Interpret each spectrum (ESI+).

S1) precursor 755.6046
Major: [184.0726 [C5H15NO4P+]]
Moderate: [86.0957 [C5H12N+], 146.9810]
Minor: [124.9991 [C2H6O4P+]]
Annotation: Lipid SM 38:3;O2 (C43H83N2O6P, [M+H]+); chains and positions are not fixed. Confidence 0.96. tR 13.0 min.

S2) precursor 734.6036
Major: [184.0727 [C5H15NO4P+]]
Moderate: [86.0958 [C5H12N+], 185.0760]
Minor: [124.9991 [C2H6O4P+], 186.0772]
Annotation: Level 3: PC O-33:0 | C41H84NO7P | [M+H]+. tR 13.0 min.

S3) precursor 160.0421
Major: [51.9396, 55.0175 [C3H3O+], 56.0491 [C3H6N+], 58.9946 [C2H3S+], 70.0646 [C4H8N+ (C2H2O2S lost)], 85.0100 [C4H5S+ (C2H5NO2 lost)], 88.0209 [C3H6NS+ (C3H4O2 lost)], 100.0750 [C5H10NO+ (COS lost)], 114.0365 [C5H8NS+ (CH2O2 lost)], 114.0905, 131.0153 [C5H7O2S+ (CH3N lost)]]
Moderate: [61.0102 [C2H5S+ (C4H5NO2 lost)], 68.0489 [C4H6N+ (C2H4O2S lost)], 86.9893 [C3H3OS+ (C3H7NO lost)], 89.0048 [C3H5OS+ (C3H5NO lost)], 118.0643, 128.0698 [C6H10NO2+ (S lost)], 132.0797, 160.0416 [C6H10NO2S+ (precursor)]]
Minor: [53.0382 [C4H5+], 69.0691 [C5H9+ (CHNO2S lost)], 69.9499, 72.0804 [C4H10N+ (C2O2S lost)], 84.0802 [C5H10N+ (CO2S lost)], 86.0053 [C3H4NS+ (C3H6O2 lost)], 91.0536, 96.0803 [C6H10N+ (O2S lost)], 98.0595 [C5H8NO+ (CH2OS lost)], 114.0540 [C5H8NO2+ (CH2S lost)], 114.9476, 115.0539, 117.0566, 131.0718, 132.0468 [C5H10NOS+ (CO lost)], 132.9579, 142.0857]
Annotation: The ion is C6H10NO2S+. Confidence 0.97. tR 13.0 min.

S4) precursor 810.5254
Major: [86.0957 [C5H12N+], 184.0726 [C5H15NO4P+]]
Moderate: [124.9990 [C2H6O4P+], 146.9810, 185.0758]
Minor: [71.0724, 81.0693, 104.1059 [C5H14NO+], 186.0772, 526.3290]
Annotation: The ion is C44H77NO10P+. Likely class: Glycerophospholipids. Confidence 1.00. tR 13.1 min.
Ranked candidates: CCCCCCCCCCCCCCCC(=O)OCC(COP(=O)([O-])OCC[N+](C)(C)C)OC(=O)CCCC=CCC1C=CC(=O)C1=CC1OC1CCCCC as [M+H]+ (10%); CCCCCC(=O)C=CC=CCCCCCCCC(=O)OCC(COP(=O)(O)OCC[N+](C)(C)C)OC(=O)CCCCCCCCc1oc(CCC)c(C)c1C as [M+H]+ (9%); CCC=CCC(O)C=CC=CCCCCCCCC(=O)OC(COC(=O)CCCCCCCCc1oc(CCC)c(C)c1C)COP(=O)(O)OCC[N+](C)(C)C as [M+H]+ (7%); CCC=CCC=CC=CC(O)CCCCCCCC(=O)OC(COC(=O)CCCCCCCCc1oc(CCC)c(C)c1C)COP(=O)(O)OCC[N+](C)(C)C as [M+H]+ (7%); CCCCCC=CC=CC(=O)CCCCCCCC(=O)OCC(COP(=O)(O)OCC[N+](C)(C)C)OC(=O)CCCCCCCCc1oc(CCC)c(C)c1C as [M+H]+ (7%); other (60%)

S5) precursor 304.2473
Major: [69.0693 [C5H9+], 111.1160 [C8H15+]]
Moderate: [55.0538 [C4H7+]]
Minor: [140.9831, 164.9590, 199.1673 [C12H23O2+]]
Annotation: The ion is C16H34NO4+. Likely class: Carboxylic acids and derivatives. Confidence 1.00. tR 13.1 min.

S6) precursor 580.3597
Major: [184.0725 [C5H15NO4P+]]
Moderate: [57.0696 [C4H9+], 86.0959 [C5H12N+], 439.3396 [C26H47O5+]]
Minor: [71.0487 [C4H7O+], 71.0852 [C5H11+], 78.0997, 81.0693 [C6H9+], 85.1007 [C6H13+], 99.0435 [C5H7O2+], 142.1169, 275.9553]
Annotation: The ion is C28H55NO9P+. Likely class: Glycerophospholipids. Confidence 0.93. tR 13.2 min.

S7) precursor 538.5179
Major: [264.2677 [C18H34N+]]
Moderate: [282.2785]
Minor: [58.0103, 67.0536, 252.2672 [C17H34N+], 520.5099]
Annotation: Lipid: Cer 18:1;O2/16:0 (C34H67NO3, [M+H]+). tR 13.3 min.

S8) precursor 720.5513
Major: [184.0726 [C5H15NO4P+]]
Moderate: [86.0957 [C5H12N+], 146.9810]
Minor: [124.9993 [C2H6O4P+], 597.4896]
Annotation: The ion is C39H79NO8P+. Confidence 1.00. tR 13.4 min.

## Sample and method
Instrument: Orbitrap Fusion Lumos
Run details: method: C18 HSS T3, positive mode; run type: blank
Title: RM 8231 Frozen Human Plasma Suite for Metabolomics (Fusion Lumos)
